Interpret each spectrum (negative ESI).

spec = Spectrum(spectrum_id=1, precursor=265.1478, charge_state="1-", productMz=[96.960], RelativeIntensity=[100], assignment=["HO4S-"])
-> [M-H]- of C12H26O4S: Dodecyl sulfate, CCCCCCCCCCCCOS(=O)(=O)O, or an isomer much like it. It comes off at 17.2 min. Collision energy 45.
Candidates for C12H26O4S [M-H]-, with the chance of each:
Dodecyl sulfate, CCCCCCCCCCCCOS(=O)(=O)O, p=91%
something else, p=9%

spec = Spectrum(spectrum_id=2, precursor=112.9856, charge_state="1-", productMz=[44.998,68.995,112.985], RelativeIntensity=[99,100,3], assignment=["","CF3- loss of CO2","precursor"])
-> Composition C2F3O2-; not identified further. May be an in-source fragment. It comes off at 17.3 min. Collision energy 20.

spec = Spectrum(spectrum_id=3, precursor=182.9886, charge_state="1-", productMz=[68.995,94.917,112.985,116.996,136.894], RelativeIntensity=[62,3,100,2,3], assignment=["CF3-","","C2F3O2- loss of CHF3","",""])
-> Composition C3HF6O2-; not identified further. It comes off at 17.3 min. Collision energy 20.

spec = Spectrum(spectrum_id=4, precursor=311.1688, charge_state="1-", productMz=[79.957,118.966,146.961,170.004,183.012,184.019,198.035,311.169], RelativeIntensity=[2,4,22,4,100,5,5,18], assignment=["","","","","C8H7O3S-","","","precursor"])
-> Ion C17H27O3S-, likely [M-H]- of C17H28O3S; structure open. It comes off at 17.3 min. Collision energy 45.
Candidates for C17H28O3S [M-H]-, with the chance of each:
4-undecan-3-ylbenzenesulfonic acid, CCCCCCCCC(CC)c1ccc(S(=O)(=O)O)cc1, p=12%
4-undecan-6-ylbenzenesulfonic acid, CCCCCC(CCCCC)c1ccc(S(=O)(=O)O)cc1, p=11%
4-undecan-2-ylbenzenesulfonic acid, CCCCCCCCCC(C)c1ccc(S(=O)(=O)O)cc1, p=6%
C11-LAS, CCCCCCC(CCCC)c1ccc(S(=O)(=O)O)cc1, p=5%
something else, p=66%

spec = Spectrum(spectrum_id=5, precursor=325.1843, charge_state="1-", productMz=[96.960,101.952,104.929,146.961,154.992,183.012,184.020,197.027,198.035,325.184], RelativeIntensity=[4,14,6,9,5,100,35,19,13,38], assignment=["","","","","","C8H7O3S-","C8H8O3S-•","C9H9O3S-","C9H10O3S-•","precursor"])
-> Ion C18H29O3S-, likely [M-H]- of C18H30O3S; structure open. It comes off at 17.3 min. Collision energy 45.
Candidates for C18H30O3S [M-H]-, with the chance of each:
4-dodecan-2-ylbenzenesulfonic acid, CCCCCCCCCCC(C)c1ccc(S(=O)(=O)O)cc1, p=30%
4-dodecan-3-ylbenzenesulfonic acid, CCCCCCCCCC(CC)c1ccc(S(=O)(=O)O)cc1, p=10%
Dodecylbenzenesulfonic acid, CCCCCCCCCCCCc1ccc(S(=O)(=O)O)cc1, p=3%
something else, p=57%

spec = Spectrum(spectrum_id=6, precursor=112.9856, charge_state="1-", productMz=[44.998,68.995,112.985], RelativeIntensity=[97,100,3], assignment=["","CF3- loss of CO2","precursor"])
-> Composition C2F3O2-; not identified further. May be an in-source fragment. It comes off at 17.3 min. Collision energy 20.

spec = Spectrum(spectrum_id=7, precursor=182.9886, charge_state="1-", productMz=[68.995,92.905,94.917,112.985,116.995,136.894,138.907], RelativeIntensity=[60,3,8,100,3,3,2], assignment=["CF3-","","","C2F3O2- loss of CHF3","","",""])
-> Composition C3HF6O2-; not identified further. Class: Organooxygen compounds. It comes off at 17.4 min. Collision energy 20.

spec = Spectrum(spectrum_id=8, precursor=311.1687, charge_state="1-", productMz=[79.957,118.966,146.961,146.987,170.004,183.012,184.020,197.027,198.035,311.169], RelativeIntensity=[2,4,24,2,3,100,5,2,7,18], assignment=["","","","","","C8H7O3S-","","","","precursor"])
-> Ion C17H27O3S-, likely [M-H]- of C17H28O3S; structure open. It comes off at 17.4 min. Collision energy 45.
Candidates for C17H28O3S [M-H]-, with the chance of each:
4-undecan-3-ylbenzenesulfonic acid, CCCCCCCCC(CC)c1ccc(S(=O)(=O)O)cc1, p=12%
4-undecan-6-ylbenzenesulfonic acid, CCCCCC(CCCCC)c1ccc(S(=O)(=O)O)cc1, p=11%
4-undecan-2-ylbenzenesulfonic acid, CCCCCCCCCC(C)c1ccc(S(=O)(=O)O)cc1, p=6%
C11-LAS, CCCCCCC(CCCC)c1ccc(S(=O)(=O)O)cc1, p=5%
something else, p=66%

spec = Spectrum(spectrum_id=9, precursor=325.1844, charge_state="1-", productMz=[96.960,100.953,101.952,146.961,170.004,183.012,184.020,197.027,198.035,325.184], RelativeIntensity=[5,5,10,7,5,100,47,19,6,35], assignment=["","","","","","C8H7O3S-","C8H8O3S-•","C9H9O3S-","","precursor"])
-> Ion C18H29O3S-, likely [M-H]- of C18H30O3S; structure open. Class: Benzene and substituted derivatives. It comes off at 17.4 min. Collision energy 45.
Candidates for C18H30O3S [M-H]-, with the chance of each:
4-dodecan-2-ylbenzenesulfonic acid, CCCCCCCCCCC(C)c1ccc(S(=O)(=O)O)cc1, p=30%
4-dodecan-3-ylbenzenesulfonic acid, CCCCCCCCCC(CC)c1ccc(S(=O)(=O)O)cc1, p=10%
Dodecylbenzenesulfonic acid, CCCCCCCCCCCCc1ccc(S(=O)(=O)O)cc1, p=3%
something else, p=57%

spec = Spectrum(spectrum_id=10, precursor=112.9856, charge_state="1-", productMz=[44.998,68.995,112.985], RelativeIntensity=[87,100,3], assignment=["","CF3- loss of CO2","precursor"])
-> Composition C2F3O2-; not identified further. May be an in-source fragment. It comes off at 17.4 min. Collision energy 20.

spec = Spectrum(spectrum_id=11, precursor=182.9885, charge_state="1-", productMz=[68.995,94.917,112.985,116.996,136.895,138.907], RelativeIntensity=[60,14,100,3,4,3], assignment=["CF3-","","C2F3O2- loss of CHF3","","",""])
-> Composition C3HF6O2-; not identified further. It comes off at 17.4 min. Collision energy 20.

spec = Spectrum(spectrum_id=12, precursor=311.1688, charge_state="1-", productMz=[79.957,116.928,118.966,146.961,170.004,183.012,184.020,197.028,198.035,311.169], RelativeIntensity=[3,3,2,24,3,100,5,3,5,21], assignment=["","","","","","C8H7O3S-","","","","precursor"])
-> Ion C17H27O3S-, likely [M-H]- of C17H28O3S; structure open. It comes off at 17.4 min. Collision energy 45.
Candidates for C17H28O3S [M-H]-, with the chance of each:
4-undecan-3-ylbenzenesulfonic acid, CCCCCCCCC(CC)c1ccc(S(=O)(=O)O)cc1, p=12%
4-undecan-6-ylbenzenesulfonic acid, CCCCCC(CCCCC)c1ccc(S(=O)(=O)O)cc1, p=11%
4-undecan-2-ylbenzenesulfonic acid, CCCCCCCCCC(C)c1ccc(S(=O)(=O)O)cc1, p=6%
C11-LAS, CCCCCCC(CCCC)c1ccc(S(=O)(=O)O)cc1, p=5%
something else, p=66%

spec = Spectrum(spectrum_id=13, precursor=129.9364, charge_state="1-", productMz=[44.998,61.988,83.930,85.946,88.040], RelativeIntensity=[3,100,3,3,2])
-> No confident match or formula. It comes off at 17.5 min. Collision energy 20.

spec = Spectrum(spectrum_id=14, precursor=325.1843, charge_state="1-", productMz=[96.960,100.953,101.952,146.883,146.961,183.012,184.020,197.027,198.035,325.184], RelativeIntensity=[5,6,10,9,7,100,46,15,6,39], assignment=["","","","","","C8H7O3S-","C8H8O3S-•","C9H9O3S-","","precursor"])
-> Ion C18H29O3S-, likely [M-H]- of C18H30O3S; structure open. It comes off at 17.5 min. Collision energy 45.
Candidates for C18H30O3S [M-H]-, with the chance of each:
4-dodecan-2-ylbenzenesulfonic acid, CCCCCCCCCCC(C)c1ccc(S(=O)(=O)O)cc1, p=30%
4-dodecan-3-ylbenzenesulfonic acid, CCCCCCCCCC(CC)c1ccc(S(=O)(=O)O)cc1, p=10%
Dodecylbenzenesulfonic acid, CCCCCCCCCCCCc1ccc(S(=O)(=O)O)cc1, p=3%
something else, p=57%

spec = Spectrum(spectrum_id=15, precursor=112.9856, charge_state="1-", productMz=[44.998,68.995,112.985], RelativeIntensity=[83,100,3], assignment=["","CF3- loss of CO2","precursor"])
-> Composition C2F3O2-; not identified further. May be an in-source fragment. It comes off at 17.5 min. Collision energy 20.

spec = Spectrum(spectrum_id=16, precursor=311.1687, charge_state="1-", productMz=[92.920,98.956,118.966,146.961,170.004,183.012,184.019,197.027,198.035,311.169], RelativeIntensity=[6,3,4,24,3,100,6,3,4,19], assignment=["","","","","","C8H7O3S-","","","","precursor"])
-> Ion C17H27O3S-, likely [M-H]- of C17H28O3S; structure open. It comes off at 17.5 min. Collision energy 45.
Candidates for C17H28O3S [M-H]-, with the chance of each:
4-undecan-3-ylbenzenesulfonic acid, CCCCCCCCC(CC)c1ccc(S(=O)(=O)O)cc1, p=12%
4-undecan-6-ylbenzenesulfonic acid, CCCCCC(CCCCC)c1ccc(S(=O)(=O)O)cc1, p=11%
4-undecan-2-ylbenzenesulfonic acid, CCCCCCCCCC(C)c1ccc(S(=O)(=O)O)cc1, p=6%
C11-LAS, CCCCCCC(CCCC)c1ccc(S(=O)(=O)O)cc1, p=5%
something else, p=66%

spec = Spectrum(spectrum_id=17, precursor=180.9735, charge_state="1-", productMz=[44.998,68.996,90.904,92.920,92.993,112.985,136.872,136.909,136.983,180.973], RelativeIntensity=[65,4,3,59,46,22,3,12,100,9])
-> No annotation. It comes off at 17.6 min. Collision energy 20.

spec = Spectrum(spectrum_id=18, precursor=325.1844, charge_state="1-", productMz=[100.953,101.952,146.883,146.961,162.878,183.012,184.019,197.028,279.856,325.184], RelativeIntensity=[11,7,11,7,6,100,52,11,6,38], assignment=["","","","","","C8H7O3S-","C8H8O3S-•","C9H9O3S-","","precursor"])
-> Ion C18H29O3S-, likely [M-H]- of C18H30O3S; structure open. It comes off at 17.6 min. Collision energy 45.
Candidates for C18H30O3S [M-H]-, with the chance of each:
4-dodecan-2-ylbenzenesulfonic acid, CCCCCCCCCCC(C)c1ccc(S(=O)(=O)O)cc1, p=30%
4-dodecan-3-ylbenzenesulfonic acid, CCCCCCCCCC(CC)c1ccc(S(=O)(=O)O)cc1, p=10%
Dodecylbenzenesulfonic acid, CCCCCCCCCCCCc1ccc(S(=O)(=O)O)cc1, p=3%
something else, p=57%

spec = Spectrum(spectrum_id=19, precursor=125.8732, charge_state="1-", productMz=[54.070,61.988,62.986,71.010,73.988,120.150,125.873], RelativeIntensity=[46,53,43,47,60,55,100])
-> No annotation. It comes off at 17.7 min. Collision energy 35.

spec = Spectrum(spectrum_id=20, precursor=112.9856, charge_state="1-", productMz=[44.998,68.995,112.985], RelativeIntensity=[98,100,3], assignment=["","CF3- loss of CO2","precursor"])
-> Ion C2F3O2-, likely [M-H]- of C2HF3O2; structure open. Class: Carboxylic acids and derivatives. It comes off at 18.6 min. Collision energy 20.
Candidates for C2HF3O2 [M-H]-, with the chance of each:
Trifluoroacetic acid, O=C(O)C(F)(F)F, p=41%
2,2-difluoro-2-hydroxyacetyl fluoride, O=C(F)C(O)(F)F, p=15%
3,3,4-trifluorodioxetane, FC1OOC1(F)F, p=3%
something else, p=41%

spec = Spectrum(spectrum_id=21, precursor=112.9856, charge_state="1-", productMz=[44.998,68.995,112.985], RelativeIntensity=[99,100,3], assignment=["","CF3- loss of CO2","precursor"])
-> Ion C2F3O2-, likely [M-H]- of C2HF3O2; structure open. It comes off at 18.7 min. Collision energy 20.
Candidates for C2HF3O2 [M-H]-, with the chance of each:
Trifluoroacetic acid, O=C(O)C(F)(F)F, p=41%
2,2-difluoro-2-hydroxyacetyl fluoride, O=C(F)C(O)(F)F, p=16%
3,3,4-trifluorodioxetane, FC1OOC1(F)F, p=4%
something else, p=39%

spec = Spectrum(spectrum_id=22, precursor=112.9856, charge_state="1-", productMz=[44.998,68.995,112.985], RelativeIntensity=[99,100,3], assignment=["","CF3- loss of CO2","precursor"])
-> Ion C2F3O2-, likely [M-H]- of C2HF3O2; structure open. It comes off at 18.8 min. Collision energy 20.
Candidates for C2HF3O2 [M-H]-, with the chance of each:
Trifluoroacetic acid, O=C(O)C(F)(F)F, p=41%
2,2-difluoro-2-hydroxyacetyl fluoride, O=C(F)C(O)(F)F, p=16%
3,3,4-trifluorodioxetane, FC1OOC1(F)F, p=4%
something else, p=39%

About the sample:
Organism: Homo sapiens
MS platform: Thermo Orbitrap Fusion Lumos Tribrid
Preparation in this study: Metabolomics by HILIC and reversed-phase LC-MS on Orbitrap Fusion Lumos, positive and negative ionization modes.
Method: reversed-phase negative mode
Treatment: rapamycin (mTOR inhibitor)
Material: CAR-T cells
Health: leukemia, short-term responder to CD19 CAR T therapy
Sample: outcome: Short term responders
Data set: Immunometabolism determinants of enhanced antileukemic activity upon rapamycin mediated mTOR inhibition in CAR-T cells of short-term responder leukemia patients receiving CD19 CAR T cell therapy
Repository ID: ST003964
